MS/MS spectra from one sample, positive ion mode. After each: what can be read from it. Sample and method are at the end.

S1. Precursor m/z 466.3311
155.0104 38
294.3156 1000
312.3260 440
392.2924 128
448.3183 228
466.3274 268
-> C23H49NO6P+; most likely C23H48NO6P as [M+H]+. No structure assigned. Class: Glycerophospholipids. Eluted at 24.2 min.
Peak formulas, by exact mass: 466.3274: C23H49NO6P+ precursor | 448.3183: C23H47NO5P+ loss of H2O | 392.2924: C20H43NO4P+ loss of C3H6O2 | 312.3260: C20H42NO+ loss of C3H7O5P | 294.3156: C20H40N+ loss of C3H9O6P

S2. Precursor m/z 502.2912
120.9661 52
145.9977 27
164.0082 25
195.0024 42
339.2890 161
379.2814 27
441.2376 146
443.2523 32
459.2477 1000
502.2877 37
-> Lipid LPE 18:1 (C23H46NO7P, [M+Na]+), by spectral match. Eluted at 18.8 min.
Peak formulas, by exact mass: 502.2877: C23H46NNaO7P+ precursor | 459.2477: C21H41NaO7P+ loss of C2H5N | 441.2376: C21H39NaO6P+ loss of C2H7NO | 379.2814: C21H40NaO4+ loss of C2H6NO3P | 339.2890: C21H39O3+ loss of C2H7NNaO4P | 195.0024: C3H9NaO6P+ | 164.0082: C2H8NNaO4P+ | 145.9977: C2H6NNaO3P+

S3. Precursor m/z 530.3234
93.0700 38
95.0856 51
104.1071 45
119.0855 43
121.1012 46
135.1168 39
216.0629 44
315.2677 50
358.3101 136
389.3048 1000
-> Fragments are those of a lysophosphatidylethanolamine. Mass fits LPE 22:4, C27H48NO7P, as [M+H]+. Double-bond position and branching are not determined. Eluted at 18.7 min.
Peak formulas, by exact mass: 389.3048: C25H41O3+ loss of C2H8NO4P | 358.3101: C24H40NO+ loss of C3H9O6P | 315.2677: C22H35O+ | 216.0629: C5H15NO6P+ | 121.1012: C9H13+ | 119.0855: C9H11+ | 95.0856: C7H11+

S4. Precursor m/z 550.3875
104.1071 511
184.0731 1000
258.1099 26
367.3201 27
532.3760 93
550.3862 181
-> Fragments are those of a lysophosphatidylcholine. Mass fits LPC 20:1, C28H56NO7P, as [M+H]+. Eluted at 23.8 min.
Peak formulas, by exact mass: 550.3862: C28H57NO7P+ precursor | 532.3760: C28H55NO6P+ loss of H2O | 184.0731: C5H15NO4P+ | 104.1071: C5H14NO+

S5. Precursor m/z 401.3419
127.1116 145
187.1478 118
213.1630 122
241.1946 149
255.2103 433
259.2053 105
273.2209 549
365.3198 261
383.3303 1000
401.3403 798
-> The ion is C27H45O2+. Class: Steroids and steroid derivatives. Eluted at 23.0 min.
Peak formulas, by exact mass: 401.3403: C27H45O2+ precursor | 383.3303: C27H43O+ loss of H2O | 365.3198: C27H41+ loss of 2 H2O | 273.2209: C19H29O+ loss of C8H16O | 259.2053: C18H27O+ loss of C9H18O | 255.2103: C19H27+ loss of C8H18O2 | 241.1946: C18H25+ loss of C9H20O2 | 213.1630: C16H21+ loss of C11H24O2 | 187.1478: C14H19+ | 127.1116: C8H15O+
Chance of each structure: 24-oxocholesterol (LMST01010133), CC(C)C(=O)CCC(C)C1CCC2C3CC=C4CC(O)CCC4(C)C3CCC12C as [M+H]+: 0.06 | 22-ketocholesterol, CC(C)CCC(=O)C(C)C1CCC2C3CC=C4CC(O)CCC4(C)C3CCC12C as [M+H]+: 0.04 | 20,22-dihydroxycholesterol, CC(C)CCC(O)C(C)(O)C1CCC2C3CC=C4CC(O)CCC4(C)C3CCC21C as [M+H-H2O]+: 0.04 | CC(CO)CCCC(C)C1C(=O)CC2C3CC=C4CCCCC4(C)C3CCC21C as [M+H]+: 0.04 | none of these: 0.82

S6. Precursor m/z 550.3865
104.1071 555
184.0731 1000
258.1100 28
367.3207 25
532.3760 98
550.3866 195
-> LPC 20:1, C28H56NO7P, [M+H]+; lysophosphatidylcholine by its class-specific fragments. Eluted at 22.8 min.
Peak formulas, by exact mass: 550.3866: C28H57NO7P+ precursor | 532.3760: C28H55NO6P+ loss of H2O | 184.0731: C5H15NO4P+ | 104.1071: C5H14NO+

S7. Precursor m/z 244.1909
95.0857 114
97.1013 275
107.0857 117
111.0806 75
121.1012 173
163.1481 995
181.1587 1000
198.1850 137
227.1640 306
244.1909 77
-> The ion is C13H26NO3+. Eluted at 25.8 min.
Peak formulas, by exact mass: 244.1909: C13H26NO3+ precursor | 227.1640: C13H23O3+ loss of NH3 | 198.1850: C12H24NO+ loss of CH2O2 | 181.1587: C12H21O+ loss of CH5NO2 | 163.1481: C12H19+ loss of CH7NO3 | 121.1012: C9H13+ loss of C4H13NO3 | 111.0806: C7H11O+ loss of C6H15NO2 | 107.0857: C8H11+ loss of C5H15NO3 | 97.1013: C7H13+ loss of C6H13NO3 | 95.0857: C7H11+ loss of C6H15NO3

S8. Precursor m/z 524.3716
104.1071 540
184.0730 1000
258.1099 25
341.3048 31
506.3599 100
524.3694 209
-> Level 3: LPC 18:0 | C26H54NO7P | [M+H]+. Eluted at 23.1 min.
Peak formulas, by exact mass: 524.3694: C26H55NO7P+ precursor | 506.3599: C26H53NO6P+ loss of H2O | 184.0730: C5H15NO4P+ | 104.1071: C5H14NO+

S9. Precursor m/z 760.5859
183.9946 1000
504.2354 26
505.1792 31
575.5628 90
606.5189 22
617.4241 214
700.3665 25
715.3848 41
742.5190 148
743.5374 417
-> The ion is C42H83NO8P+. Class: Glycerophospholipids. Eluted at 30.9 min.

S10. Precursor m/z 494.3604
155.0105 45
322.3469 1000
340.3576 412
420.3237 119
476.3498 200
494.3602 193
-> Lipid LPE O-20:1 (C25H52NO6P, [M+H]+); chains and positions are not fixed. Eluted at 30.4 min.
Peak formulas, by exact mass: 494.3602: C25H53NO6P+ precursor | 476.3498: C25H51NO5P+ loss of H2O | 420.3237: C22H47NO4P+ loss of C3H6O2 | 340.3576: C22H46NO+ loss of C3H7O5P | 322.3469: C22H44N+ loss of C3H9O6P | 155.0105: C3H8O5P+

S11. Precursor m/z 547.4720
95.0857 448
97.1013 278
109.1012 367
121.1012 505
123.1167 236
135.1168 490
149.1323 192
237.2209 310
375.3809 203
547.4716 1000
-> C35H63O4+; most likely C35H64O5 as [M+H-H2O]+. No structure assigned. Class: Glycerolipids. Eluted at 32.9 min.
Peak formulas, by exact mass: 547.4716: C35H63O4+ precursor | 237.2209: C16H29O+ | 149.1323: C11H17+ | 135.1168: C10H15+ | 123.1167: C9H15+ | 121.1012: C9H13+ | 109.1012: C8H13+ | 97.1013: C7H13+ | 95.0857: C7H11+

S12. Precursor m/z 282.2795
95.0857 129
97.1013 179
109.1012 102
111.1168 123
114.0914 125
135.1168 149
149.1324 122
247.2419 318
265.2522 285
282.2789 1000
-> FA 18:1 amide, C18H35NO, [M+H]+ (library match). Eluted at 22.2 min.
Peak formulas, by exact mass: 282.2789: C18H36NO+ precursor | 265.2522: C18H33O+ loss of NH3 | 247.2419: C18H31+ loss of H2O + NH3 | 149.1324: C11H17+ loss of C7H19NO | 135.1168: C10H15+ loss of C8H21NO | 114.0914: C6H12NO+ loss of C12H24 | 111.1168: C8H15+ loss of C10H21NO | 109.1012: C8H13+ loss of C10H23NO | 97.1013: C7H13+ loss of C11H23NO | 95.0857: C7H11+ loss of C11H25NO

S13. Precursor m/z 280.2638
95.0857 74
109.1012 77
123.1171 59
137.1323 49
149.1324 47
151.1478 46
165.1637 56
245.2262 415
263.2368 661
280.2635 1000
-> The ion is C18H34NO+. Eluted at 19.7 min.
Peak formulas, by exact mass: 280.2635: C18H34NO+ precursor | 263.2368: C18H31O+ loss of NH3 | 245.2262: C18H29+ loss of H2O + NH3 | 165.1637: C12H21+ loss of C6H13NO | 151.1478: C11H19+ loss of C7H15NO | 149.1324: C11H17+ loss of C7H17NO | 137.1323: C10H17+ loss of C8H17NO | 123.1171: C9H15+ loss of C9H19NO | 109.1012: C8H13+ loss of C10H21NO | 95.0857: C7H11+ loss of C11H23NO

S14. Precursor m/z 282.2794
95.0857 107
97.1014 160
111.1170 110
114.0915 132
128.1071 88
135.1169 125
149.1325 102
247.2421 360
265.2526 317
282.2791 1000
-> C18H35NO, seen as [M+H]+: FA 18:1 amide. (fatty acid amide). Eluted at 23.2 min.
Peak formulas, by exact mass: 282.2791: C18H36NO+ precursor | 265.2526: C18H33O+ loss of NH3 | 247.2421: C18H31+ loss of H2O + NH3 | 149.1325: C11H17+ loss of C7H19NO | 135.1169: C10H15+ loss of C8H21NO | 128.1071: C7H14NO+ loss of C11H22 | 114.0915: C6H12NO+ loss of C12H24 | 111.1170: C8H15+ loss of C10H21NO | 97.1014: C7H13+ loss of C11H23NO | 95.0857: C7H11+ loss of C11H25NO

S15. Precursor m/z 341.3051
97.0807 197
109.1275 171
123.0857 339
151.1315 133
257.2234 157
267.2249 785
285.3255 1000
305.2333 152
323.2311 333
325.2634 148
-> Unknown. Eluted at 28.9 min.

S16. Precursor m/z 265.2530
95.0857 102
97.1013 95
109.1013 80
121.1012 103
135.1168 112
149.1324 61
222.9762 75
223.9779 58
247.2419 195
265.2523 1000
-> The ion is C18H33O+. Eluted at 23.8 min.
Peak formulas, by exact mass: 265.2523: C18H33O+ precursor | 247.2419: C18H31+ loss of H2O | 149.1324: C11H17+ loss of C7H16O | 135.1168: C10H15+ loss of C8H18O | 121.1012: C9H13+ loss of C9H20O | 109.1013: C8H13+ loss of C10H20O | 97.1013: C7H13+ loss of C11H20O | 95.0857: C7H11+ loss of C11H22O

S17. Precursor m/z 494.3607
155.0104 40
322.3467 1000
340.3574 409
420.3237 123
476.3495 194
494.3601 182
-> Lipid LPE O-20:1 (C25H52NO6P, [M+H]+); chains and positions are not fixed. Eluted at 31.4 min.
Peak formulas, by exact mass: 494.3601: C25H53NO6P+ precursor | 476.3495: C25H51NO5P+ loss of H2O | 420.3237: C22H47NO4P+ loss of C3H6O2 | 340.3574: C22H46NO+ loss of C3H7O5P | 322.3467: C22H44N+ loss of C3H9O6P | 155.0104: C3H8O5P+

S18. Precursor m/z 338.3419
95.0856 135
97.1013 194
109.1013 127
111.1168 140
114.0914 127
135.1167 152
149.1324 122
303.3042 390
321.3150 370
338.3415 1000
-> C22H44NO+; most likely C22H43NO as [M+H]+. No structure assigned. Class: Fatty Acyls. Eluted at 34.3 min.
Peak formulas, by exact mass: 338.3415: C22H44NO+ precursor | 321.3150: C22H41O+ loss of NH3 | 303.3042: C22H39+ loss of H2O + NH3 | 149.1324: C11H17+ loss of C11H27NO | 135.1167: C10H15+ | 114.0914: C6H12NO+ | 111.1168: C8H15+ | 109.1013: C8H13+ | 97.1013: C7H13+ | 95.0856: C7H11+

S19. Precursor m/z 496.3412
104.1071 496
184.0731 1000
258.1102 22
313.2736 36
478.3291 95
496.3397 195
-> Level 3: LPC 16:0 | C24H50NO7P | [M+H]+. Eluted at 19.0 min.
Peak formulas, by exact mass: 496.3397: C24H51NO7P+ precursor | 478.3291: C24H49NO6P+ loss of H2O | 184.0731: C5H15NO4P+ | 104.1071: C5H14NO+

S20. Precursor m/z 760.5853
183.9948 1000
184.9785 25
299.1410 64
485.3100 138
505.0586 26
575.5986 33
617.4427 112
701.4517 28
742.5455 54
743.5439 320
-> The ion is C42H83NO8P+. Class: Glycerophospholipids. Eluted at 29.9 min.
Peak formulas, by exact mass: 299.1410: C15H24O4P+

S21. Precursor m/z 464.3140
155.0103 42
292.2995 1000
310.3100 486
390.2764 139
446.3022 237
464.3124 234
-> Lipid LPE O-18:2 (C23H46NO6P, [M+H]+); chains and positions are not fixed. Eluted at 21.7 min.
Peak formulas, by exact mass: 464.3124: C23H47NO6P+ precursor | 446.3022: C23H45NO5P+ loss of H2O | 390.2764: C20H41NO4P+ loss of C3H6O2 | 310.3100: C20H40NO+ loss of C3H7O5P | 292.2995: C20H38N+ loss of C3H9O6P | 155.0103: C3H8O5P+

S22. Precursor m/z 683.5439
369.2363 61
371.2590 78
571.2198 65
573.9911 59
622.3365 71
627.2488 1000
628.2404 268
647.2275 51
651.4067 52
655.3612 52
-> No confident match or formula. Eluted at 23.2 min.

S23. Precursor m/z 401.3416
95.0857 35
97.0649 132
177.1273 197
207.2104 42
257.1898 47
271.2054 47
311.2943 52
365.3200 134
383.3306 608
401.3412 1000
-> Level 3: C27H44O2 | [M+H]+ | 7-alpha-hydroxy-4-cholesten-3-one or isomer | CC(C)CCCC(C)C1CCC2C3C(O)CC4=CC(=O)CCC4(C)C3CCC12C Alternative with the same formula: 7alpha-Hydroxy-4-cholesten-3-one (CC(C)CCCC(C)C1CCC2C3C(O)C=C4CC(=O)CCC4(C)C3CCC12C). Eluted at 28.7 min.
Peak formulas, by exact mass: 401.3412: C27H45O2+ precursor | 383.3306: C27H43O+ loss of H2O | 365.3200: C27H41+ loss of 2 H2O | 271.2054: C19H27O+ loss of C8H18O | 257.1898: C18H25O+ loss of C9H20O | 207.2104: C15H27+ loss of C12H18O2 | 177.1273: C12H17O+ | 97.0649: C6H9O+ | 95.0857: C7H11+

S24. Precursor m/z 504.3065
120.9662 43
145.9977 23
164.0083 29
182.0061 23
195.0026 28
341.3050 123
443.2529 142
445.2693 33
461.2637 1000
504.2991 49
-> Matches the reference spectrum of LPE 18:0: C23H48NO7P, ion [M+Na]+. (lysophosphatidylethanolamine). Eluted at 22.5 min.
Peak formulas, by exact mass: 461.2637: C21H43NaO7P+ loss of C2H5N | 443.2529: C21H41NaO6P+ loss of C2H7NO | 341.3050: C21H41O3+ loss of C2H7NNaO4P | 195.0026: C3H9NaO6P+ | 164.0083: C2H8NNaO4P+ | 145.9977: C2H6NNaO3P+

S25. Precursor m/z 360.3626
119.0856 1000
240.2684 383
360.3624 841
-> The ion is C25H46N+. Class: Benzene and substituted derivatives. Eluted at 19.1 min.
Peak formulas, by exact mass: 360.3624: C25H46N+ precursor | 240.2684: C16H34N+ loss of C9H12 | 119.0856: C9H11+

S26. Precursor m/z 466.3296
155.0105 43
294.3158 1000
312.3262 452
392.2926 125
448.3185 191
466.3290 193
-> C23H49NO6P+; most likely C23H48NO6P as [M+H]+. No structure assigned. Class: Glycerophospholipids. Eluted at 25.2 min.
Peak formulas, by exact mass: 466.3290: C23H49NO6P+ precursor | 448.3185: C23H47NO5P+ loss of H2O | 392.2926: C20H43NO4P+ loss of C3H6O2 | 312.3262: C20H42NO+ loss of C3H7O5P | 294.3158: C20H40N+ loss of C3H9O6P | 155.0105: C3H8O5P+

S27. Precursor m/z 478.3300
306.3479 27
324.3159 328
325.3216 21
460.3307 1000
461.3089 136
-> No confident match or formula. Eluted at 23.2 min.

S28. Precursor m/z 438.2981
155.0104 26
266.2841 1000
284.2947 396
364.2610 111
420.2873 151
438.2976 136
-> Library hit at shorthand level: LPE O-16:1 | C21H44NO6P | [M+H]+. (ether lysophosphatidylethanolamine). Eluted at 19.5 min.
Peak formulas, by exact mass: 438.2976: C21H45NO6P+ precursor | 420.2873: C21H43NO5P+ loss of H2O | 364.2610: C18H39NO4P+ loss of C3H6O2 | 284.2947: C18H38NO+ loss of C3H7O5P | 266.2841: C18H36N+ loss of C3H9O6P | 155.0104: C3H8O5P+

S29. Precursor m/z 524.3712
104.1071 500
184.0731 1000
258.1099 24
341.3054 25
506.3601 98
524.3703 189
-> lysophosphatidylcholine; LPC 18:0; C26H54NO7P; [M+H]+. The spectrum gives chain length, not branching or attachment site. Eluted at 22.0 min.
Peak formulas, by exact mass: 524.3703: C26H55NO7P+ precursor | 506.3601: C26H53NO6P+ loss of H2O | 184.0731: C5H15NO4P+ | 104.1071: C5H14NO+

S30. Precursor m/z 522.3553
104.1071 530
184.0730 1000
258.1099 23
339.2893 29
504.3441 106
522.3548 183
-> LPC 18:1, C26H52NO7P, [M+H]+; lysophosphatidylcholine by its class-specific fragments. Eluted at 18.9 min.
Peak formulas, by exact mass: 522.3548: C26H53NO7P+ precursor | 504.3441: C26H51NO6P+ loss of H2O | 184.0730: C5H15NO4P+ | 104.1071: C5H14NO+

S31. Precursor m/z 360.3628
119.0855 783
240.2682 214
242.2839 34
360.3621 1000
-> The ion is C25H46N+. Class: Benzene and substituted derivatives. Eluted at 20.4 min.
Peak formulas, by exact mass: 360.3621: C25H46N+ precursor | 242.2839: C16H36N+ loss of C9H10 | 240.2682: C16H34N+ loss of C9H12 | 119.0855: C9H11+

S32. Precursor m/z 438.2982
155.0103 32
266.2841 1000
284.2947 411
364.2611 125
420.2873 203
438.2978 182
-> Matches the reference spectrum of LPE O-16:1: C21H44NO6P, ion [M+H]+. Eluted at 20.5 min.
Peak formulas, by exact mass: 438.2978: C21H45NO6P+ precursor | 420.2873: C21H43NO5P+ loss of H2O | 364.2611: C18H39NO4P+ loss of C3H6O2 | 284.2947: C18H38NO+ loss of C3H7O5P | 266.2841: C18H36N+ loss of C3H9O6P | 155.0103: C3H8O5P+

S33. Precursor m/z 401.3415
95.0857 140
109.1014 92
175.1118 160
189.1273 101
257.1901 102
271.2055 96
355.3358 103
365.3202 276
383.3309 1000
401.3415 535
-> The ion is C27H45O2+. Class: Steroids and steroid derivatives. Eluted at 32.0 min.
Peak formulas, by exact mass: 401.3415: C27H45O2+ precursor | 383.3309: C27H43O+ loss of H2O | 365.3202: C27H41+ loss of 2 H2O | 355.3358: C26H43+ loss of CH2O2 | 271.2055: C19H27O+ loss of C8H18O | 257.1901: C18H25O+ loss of C9H20O | 189.1273: C13H17O+ | 175.1118: C12H15O+ | 109.1014: C8H13+ | 95.0857: C7H11+

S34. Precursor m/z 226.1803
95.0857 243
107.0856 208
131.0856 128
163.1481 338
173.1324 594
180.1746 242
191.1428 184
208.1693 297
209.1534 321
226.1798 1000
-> The ion is C13H24NO2+. Eluted at 25.8 min.
Peak formulas, by exact mass: 226.1798: C13H24NO2+ precursor | 209.1534: C13H21O2+ loss of NH3 | 208.1693: C13H22NO+ loss of H2O | 191.1428: C13H19O+ loss of H2O + NH3 | 180.1746: C12H22N+ loss of CH2O2 | 173.1324: C13H17+ loss of 2 H2O + NH3 | 163.1481: C12H19+ loss of CH5NO2 | 131.0856: C10H11+ loss of C3H13NO2 | 107.0856: C8H11+ loss of C5H13NO2 | 95.0857: C7H11+ loss of C6H13NO2

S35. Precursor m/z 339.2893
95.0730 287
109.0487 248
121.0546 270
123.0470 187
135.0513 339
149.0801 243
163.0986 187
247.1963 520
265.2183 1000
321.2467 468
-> No confident match or formula. Eluted at 18.7 min.

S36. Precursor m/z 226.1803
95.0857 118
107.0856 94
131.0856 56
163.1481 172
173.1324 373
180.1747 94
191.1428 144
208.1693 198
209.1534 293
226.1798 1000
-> The ion is C13H24NO2+. Eluted at 24.5 min.
Peak formulas, by exact mass: 226.1798: C13H24NO2+ precursor | 209.1534: C13H21O2+ loss of NH3 | 208.1693: C13H22NO+ loss of H2O | 191.1428: C13H19O+ loss of H2O + NH3 | 180.1747: C12H22N+ loss of CH2O2 | 173.1324: C13H17+ loss of 2 H2O + NH3 | 163.1481: C12H19+ loss of CH5NO2 | 131.0856: C10H11+ loss of C3H13NO2 | 107.0856: C8H11+ loss of C5H13NO2 | 95.0857: C7H11+ loss of C6H13NO2

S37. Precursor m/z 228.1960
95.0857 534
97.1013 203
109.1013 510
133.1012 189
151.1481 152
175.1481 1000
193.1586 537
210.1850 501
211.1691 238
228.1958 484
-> The ion is C13H26NO2+. Class: Fatty Acyls. Eluted at 24.4 min.
Peak formulas, by exact mass: 228.1958: C13H26NO2+ precursor | 211.1691: C13H23O2+ loss of NH3 | 210.1850: C13H24NO+ loss of H2O | 193.1586: C13H21O+ loss of H2O + NH3 | 175.1481: C13H19+ loss of 2 H2O + NH3 | 151.1481: C11H19+ loss of C2H7NO2 | 133.1012: C10H13+ loss of C3H13NO2 | 109.1013: C8H13+ loss of C5H13NO2 | 97.1013: C7H13+ loss of C6H13NO2 | 95.0857: C7H11+ loss of C6H15NO2

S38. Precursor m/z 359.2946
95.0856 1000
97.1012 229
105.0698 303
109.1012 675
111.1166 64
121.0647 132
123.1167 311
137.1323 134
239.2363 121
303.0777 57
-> The ion is C24H39O2+. Eluted at 31.9 min.
Peak formulas, by exact mass: 239.2363: C16H31O+ loss of C8H8O | 137.1323: C10H17+ | 123.1167: C9H15+ | 121.0647: C8H9O+ | 111.1166: C8H15+ | 109.1012: C8H13+ | 105.0698: C8H9+ | 97.1012: C7H13+ | 95.0856: C7H11+

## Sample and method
Species: Homo sapiens
Instrument: LTQ Orbitrap Velos
Preparation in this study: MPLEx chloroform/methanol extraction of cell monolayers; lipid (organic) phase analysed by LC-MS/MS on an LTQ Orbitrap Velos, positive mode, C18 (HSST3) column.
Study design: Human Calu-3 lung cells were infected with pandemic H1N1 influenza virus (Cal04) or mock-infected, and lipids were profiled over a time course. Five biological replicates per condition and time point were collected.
This injection: treatment: mock infection; method: lipidomics LC-MS/MS, positive mode, C18 column, LTQ Orbitrap Velos; time: 36 h; material: cultured lung cells, lipid extract; extract: MPLEx chloroform/methanol, organic phase (lipids); strain: Calu-3
Project: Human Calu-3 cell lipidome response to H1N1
